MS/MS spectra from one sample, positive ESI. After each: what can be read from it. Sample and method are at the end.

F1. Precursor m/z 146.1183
# Top, 50-100%
100.113 [C6H14N+ (CH2O2 lost)]; 146.118 [C7H16NO2+ precursor]
# High, 20-50%
83.086 [C6H11+ (CH5NO2 lost)]
# Mid, 5-20%
79.055 [C6H7+ (CH9NO2 lost)]; 84.082 [C5H10N+ (C2H6O2 lost)]; 101.026; 101.060 [C5H9O2+ (C2H7N lost)]; 101.118; 121.965; 129.047; 130.008; 130.034
# Low, 0-5%
83.006
Result: Composition C7H16NO2+; not identified further. RT 79 s.

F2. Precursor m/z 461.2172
# Top, 50-100%
285.184 [C19H25O2+]
# High, 20-50%
215.106 [C14H15O2+]; 267.176; 286.190
# Mid, 5-20%
91.893; 105.069; 133.102; 173.061 [C11H9O2+]; 184.074; 197.094; 216.110; 225.131; 243.137; 268.175; 277.153; 332.681; 364.118; 379.137; 398.089; 409.278; 459.247; 461.212 [C25H33O8+ precursor]
# Low, 0-5%
95.887; 119.089; 121.100 [C9H13+]; 135.042; 187.111; 195.114; 201.076; 227.138; 233.020; 327.180 [C17H27O6+]; 338.212; 419.116; 427.287; 432.170
Result: Composition C25H33O8+; not identified further. RT 317 s.

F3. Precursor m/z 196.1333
# Top, 50-100%
154.122 [C9H16NO+ (C2H2O lost)]; 196.134 [C11H18NO2+ precursor]
# High, 20-50%
137.098
# Mid, 5-20%
81.068; 97.100 [C7H13+ (C4H5NO2 lost)]; 107.049 [C7H7O+ (C4H11NO lost)]; 109.067; 109.100; 125.093; 128.018; 136.041; 136.114; 137.059 [C8H9O2+ (C3H9N lost)]; 138.068 [C8H10O2+•]; 149.092; 152.130; 174.050
# Low, 0-5%
93.072; 95.049 [C6H7O+]; 107.085 [C8H11+ (C3H7NO2 lost)]; 111.119; 117.068; 119.086; 135.119; 138.100; 139.005; 144.999; 147.070; 153.087; 154.086 [C8H12NO2+ (C3H6 lost)]; 154.980; 155.109; 177.054; 177.074; 178.111; 179.091
Result: Composition C11H18NO2+; not identified further. RT 151 s.

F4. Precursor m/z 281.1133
# Top, 50-100%
170.045 [C7H8NO4+]
# High, 20-50%
107.049 [C7H7O+]
# Mid, 5-20%
84.044 [C4H6NO+]; 120.080 [C8H10N+]; 130.051 [C5H8NO3+]; 152.071 [C8H10NO2+]; 171.048; 235.112; 236.093 [C12H14NO4+ (CH3NO lost)]; 263.104 [C13H15N2O4+ (H2O lost)]; 264.084; 281.115 [C13H17N2O5+ precursor]
# Low, 0-5%
77.038; 79.055; 114.054; 142.050; 153.017; 265.092; 279.164
Result: Ion C13H17N2O5+, likely [M+H]+ of C13H16N2O5; structure open. Likely class: Carboxylic acids and derivatives. RT 127 s.
Candidates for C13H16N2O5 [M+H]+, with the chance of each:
5-amino-5-oxo-2-[(2-phenoxyacetyl)amino]pentanoic acid, NC(=O)CCC(NC(=O)COc1ccccc1)C(=O)O (in silico): 0.22
other: 0.78

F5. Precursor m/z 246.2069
# Top, 50-100%
246.208 [C13H28NO3+ precursor]
# High, 20-50%
102.092 [C5H12NO+]
# Mid, 5-20%
132.066 [C5H10NO3+]
# Low, 0-5%
84.044 [C4H6NO+]; 84.083; 86.096 [C5H12N+]; 90.055 [C3H8NO2+]; 90.948; 108.028; 110.066; 112.061; 112.909; 118.085 [C5H12NO2+]; 123.114; 128.109; 129.088; 130.051; 132.037; 132.090; 133.072; 143.959; 144.937; 156.102; 159.975; 165.072; 168.954; 184.105; 185.981; 188.070; 203.959; 205.996; 221.012; 229.115; 230.060; 230.101; 237.109
Result: Composition C13H28NO3+; not identified further. RT 73 s.

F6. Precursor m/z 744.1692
# Top, 50-100%
744.173 [C27H33F3N3O18+ precursor]
# High, 20-50%
189.099; 250.101; 299.102 [C16H15N2O4+]; 309.137; 313.008; 336.051; 379.047; 383.177; 390.050; 395.062; 421.073; 466.067; 547.101; 570.087; 598.385; 607.122; 608.138; 609.155; 610.143; 716.299; 720.882; 726.160 [C27H31F3N3O17+ (H2O lost)]; 728.153 [C27H31F3N2O18+•]
# Mid, 5-20%
191.078 [C8H10F3N2+]; 251.007; 293.009; 323.014; 397.070; 437.082; 439.057; 509.111; 554.356; 591.018 [C17H14F3N2O18+]; 601.310; 740.387
Result: Ion C27H33F3N3O18+; neutral C27H32F3N3O18, RDBE 12; structure open. RT 226 s.

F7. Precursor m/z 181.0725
# Top, 50-100%
181.073 [C7H9N4O2+ precursor]
# Mid, 5-20%
138.067 [C6H8N3O+ (HNCO lost)]
# Low, 0-5%
108.055 [C5H6N3+ (C2H3NO2 lost)]; 110.072 [C5H8N3+ (C2HNO2 lost)]; 135.066; 137.081; 139.069; 141.961; 159.970; 163.063
Result: Level 2: Theobromine | C7H8N4O2 | [M+H]+ | Cn1cnc2c1c(=O)[nH]c(=O)n2C. Belongs to Organoheterocyclic compounds / Imidazopyrimidines. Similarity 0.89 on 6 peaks. RT 89 s.

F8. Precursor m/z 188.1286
# Top, 50-100%
170.118 [C9H16NO2+ (H2O lost)]
# Mid, 5-20%
97.101 [C7H13+ (C2H5NO3 lost)]; 107.086 [C8H11+ (CH7NO3 lost)]; 125.096 [C8H13O+ (CH5NO2 lost)]; 135.081 [C9H11O+ (2 H2O + NH3 lost)]; 142.124 [C8H16NO+ (CH2O2 lost)]; 152.108 [C9H14NO+ (2 H2O lost)]; 153.091 [C9H13O2+ (H2O + NH3 lost)]; 171.121; 188.130 [C9H18NO3+ precursor]
# Low, 0-5%
83.085 [C6H11+]; 124.111
Result: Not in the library, but it fragments like Azelaic acid (O=C(O)CCCCCCCC(=O)O) offset by -0.9840 = +HN -O. 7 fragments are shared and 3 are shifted. Ion C9H18NO3+, neutral C9H17NO3. Reads as O replaced by NH (such as acid to amide). The scaffold is a hypothesis. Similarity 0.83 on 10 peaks. RT 132 s.

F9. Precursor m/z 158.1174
# Top, 50-100%
140.107 [C8H14NO+ (H2O lost)]; 158.117 [C8H16NO2+ precursor]
# High, 20-50%
141.111
# Mid, 5-20%
95.086 [C7H11+ (CH5NO2 lost)]; 99.044 [C5H7O2+ (C3H9N lost)]; 105.977; 107.948; 108.022; 112.113; 113.116; 114.091 [C6H12NO+ (C2H4O lost)]; 115.966; 118.945; 123.079; 128.979; 132.084; 138.064
# Low, 0-5%
88.969; 112.964; 113.995; 139.038; 141.089; 142.066
Result: Composition C8H16NO2+; not identified further. RT 98 s.

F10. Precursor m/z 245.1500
# Top, 50-100%
132.065 [C5H10NO3+]; 245.150 [C11H21N2O4+ precursor]
# High, 20-50%
86.097 [C5H12N+]; 146.118 [C7H16NO2+ (C4H5NO2 lost)]
# Mid, 5-20%
84.043; 86.062; 106.085 [C4H12NO2+]; 118.086 [C5H12NO2+]; 124.075 [C7H10NO+]; 132.101; 133.069; 147.120; 166.086 [C9H12NO2+ (C2H9NO2 lost)]; 201.124 [C9H17N2O3+ (C2H4O lost)]; 212.090
# Low, 0-5%
81.071; 84.959; 89.964; 104.070; 107.090; 114.065; 123.114; 138.028; 141.107; 144.051; 184.097 [C9H14NO3+ (C2H7NO lost)]; 187.091; 188.069; 195.079; 202.982; 203.024; 203.060; 221.028; 229.125; 230.107; 239.038
Result: Ion C11H21N2O4+, likely [M+H]+ of C11H20N2O4; structure open. Likely class: Carboxylic acids and derivatives. RT 77 s.
Candidates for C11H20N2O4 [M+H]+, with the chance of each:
isoleucyl-hydroxyproline, CCC(C)C(N)C(=O)N1CC(O)CC1C(=O)O: 0.37
CC(C)CC(N)C(=O)N1CC(O)CC1C(=O)O: 0.31
other: 0.32

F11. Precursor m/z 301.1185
# Top, 50-100%
241.098 [C14H13N2O2+ (C2H4O2 lost)]; 255.112 [C15H15N2O2+ (CH2O2 lost)]; 283.108 [C16H15N2O3+ (H2O lost)]; 301.120 [C16H17N2O4+ precursor]
# High, 20-50%
256.096; 284.106
# Mid, 5-20%
85.027; 99.082; 105.065 [C3H9N2O2+]; 124.119; 132.971; 149.082; 162.055 [C9H8NO2+]; 163.061; 170.082 [C8H12NO3+]; 183.092 [C12H11N2+]; 198.078; 201.104; 210.091 [C14H12NO+ (C2H5NO3 lost)]; 212.102; 213.095; 214.107; 223.088; 226.075 [C13H10N2O2+•]; 228.069; 228.103 [C14H14NO2+ (C2H3NO2 lost)]; 228.124; 236.052; 237.108; 239.044; 244.237; 257.116; 273.119; 281.125; 283.168; 299.110
Result: Composition C16H17N2O4+; not identified further. RT 175 s.

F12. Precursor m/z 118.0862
# Top, 50-100%
118.086 [C5H12NO2+ precursor]
# Mid, 5-20%
78.983; 87.043 [C4H7O2+ (CH5N lost)]; 89.059 [C4H9O2+ (CH3N lost)]; 90.065
Result: Composition C5H12NO2+; not identified further. RT 199 s.

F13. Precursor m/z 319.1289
# Top, 50-100%
283.109 [C16H15N2O3+ (2 H2O lost)]; 301.119 [C16H17N2O4+ (H2O lost)]
# High, 20-50%
241.097 [C14H13N2O2+ (C2H6O3 lost)]; 256.098 [C15H14NO3+ (CH5NO2 lost)]; 302.106
# Mid, 5-20%
182.084; 211.085; 213.100; 225.068; 226.075; 229.096; 240.089; 242.102; 255.115; 284.109; 303.108
# Low, 0-5%
138.055; 162.055; 164.074; 165.079; 167.070; 169.075; 188.074; 197.071; 197.107; 198.078; 199.084; 200.106 [C13H14NO+]; 212.094; 215.080; 227.119; 257.099; 302.024; 317.188
Result: Ion C16H19N2O5+, likely [M+H]+ of C16H18N2O5; structure open. RT 166 s.
Candidates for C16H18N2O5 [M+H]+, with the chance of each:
C=CC1=C(C)C(=O)NC1(O)C=C1NC(=O)C(CCC(=O)O)=C1C: 0.19
C=CC1=C(C)C(=O)NC1=CC1(O)NC(=O)C(CCC(=O)O)=C1C: 0.08
C=CC1=C(C)C(O)(C=C2NC(=O)C(CCC(=O)O)=C2C)NC1=O: 0.06
other: 0.67

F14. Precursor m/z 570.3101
# Top, 50-100%
570.310 [C29H48NO8S+ precursor]
# High, 20-50%
412.323; 510.291 [C27H44NO6S+ (C2H4O2 lost)]
# Mid, 5-20%
161.131; 255.210 [C19H27+]; 353.185 [C18H27NO6+•]; 430.332 [C27H44NO3+]; 463.255 [C25H37NO7+•]; 511.293; 512.302 [C27H46NO6S+ (C2H2O2 lost)]
# Low, 0-5%
100.076 [C5H10NO+]; 121.065 [C8H9O+]; 135.080 [C9H11O+]; 165.092 [C10H13O2+]; 166.998; 177.130 [C9H21OS+]; 225.125; 256.211; 269.128; 273.217; 279.153; 317.145; 348.174; 354.189; 361.126; 362.160 [C19H24NO6+]; 365.286; 394.152 [C16H28NO8S+]; 394.309 [C24H42O4+•]; 395.308; 413.330; 455.331; 472.343 [C29H46NO4+ (H2O4S lost)]; 481.283 [C23H45O8S+ (C6H3N lost)]; 492.271 [C27H40O8+•]; 552.305
Result: Ion C29H48NO8S+, likely [M+H]+ of C29H47NO8S; structure open. Likely class: Steroids and steroid derivatives. RT 240 s.

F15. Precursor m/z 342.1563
# Top, 50-100%
110.071 [C5H8N3+]; 342.157 [C17H20N5O3+ precursor]
# Mid, 5-20%
138.064; 156.076 [C6H10N3O2+]; 159.092 [C10H11N2+]; 296.152 [C16H18N5O+ (CH2O2 lost)]; 324.145 [C17H18N5O2+ (H2O lost)]
# Low, 0-5%
83.059; 111.071; 132.079; 146.060; 165.077 [C7H9N4O+]; 166.089; 167.097; 169.076; 182.078; 188.071 [C11H10NO2+]; 195.087 [C8H11N4O2+]; 205.099; 297.158; 325.146
Result: Level 3: C17H19N5O3 | [M+H]+ | His Trp from METLIN or isomer | NC(Cc1c[nH]cn1)C(=O)NC(Cc1c[nH]c2ccccc12)C(=O)O. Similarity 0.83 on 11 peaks. RT 80 s.

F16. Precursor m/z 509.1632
# Top, 50-100%
333.132 [C16H22NaO6+]; 509.162 [C22H30NaO12+ precursor]
# High, 20-50%
334.132
# Mid, 5-20%
123.043; 129.101; 131.050 [C9H7O+]; 159.075; 169.064; 197.080; 199.101; 204.083; 205.065 [C15H9O+]; 212.980; 229.086 [C14H13O3+]; 237.116; 239.112 [C9H19O7+]; 295.151 [C14H24NaO5+]; 330.164; 339.025; 358.229; 363.100; 383.171 [C19H27O8+]; 389.448; 396.106; 466.201; 473.095; 485.243; 494.196; 494.544; 497.198; 499.689; 506.297; 507.231
# Low, 0-5%
121.100; 156.110; 170.090
Result: Composition C22H30NaO12+; not identified further. RT 180 s.

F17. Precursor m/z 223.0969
# Top, 50-100%
181.086 [C10H13O3+ (C2H2O lost)]
# Mid, 5-20%
81.048; 85.027; 96.996; 139.039 [C7H7O3+ (C5H8O lost)]; 147.116; 149.023 [C8H5O3+ (C4H10O lost)]; 163.074; 182.089; 188.074; 188.121; 221.127; 223.100
# Low, 0-5%
99.080 [C6H11O+]; 109.104; 117.031; 123.082; 130.077; 130.999; 133.059; 143.955; 145.016; 159.028; 159.962; 162.138; 163.146; 167.107 [C10H15O2+ (C2O2 lost)]; 174.096; 177.087; 180.805; 183.155; 188.981; 193.130; 199.975; 200.108; 211.223
Result: Composition C12H15O4+; not identified further. RT 273 s.
Candidates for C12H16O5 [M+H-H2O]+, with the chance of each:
CMPF, CCCc1oc(CCC(=O)O)c(C(=O)O)c1C: 0.30
other: 0.70

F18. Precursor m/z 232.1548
# Top, 50-100%
232.155 [C11H22NO4+ precursor]
# High, 20-50%
85.028 [C4H5O2+]
# Mid, 5-20%
173.081 [C8H13O4+ (C3H9N lost)]
# Low, 0-5%
86.029; 125.985; 144.105; 174.083; 188.073; 189.086
Result: CAR 4:0, C11H21NO4, [M+H]+ (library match). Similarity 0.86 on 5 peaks. RT 84 s.

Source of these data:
Organism or sample type: Homo sapiens
Acquired on: maXis 4G
Preparation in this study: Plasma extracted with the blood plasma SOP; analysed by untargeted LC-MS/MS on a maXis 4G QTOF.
Material: blood plasma
Clinical group: healthy
Data set: Nobel twin study blood plasma
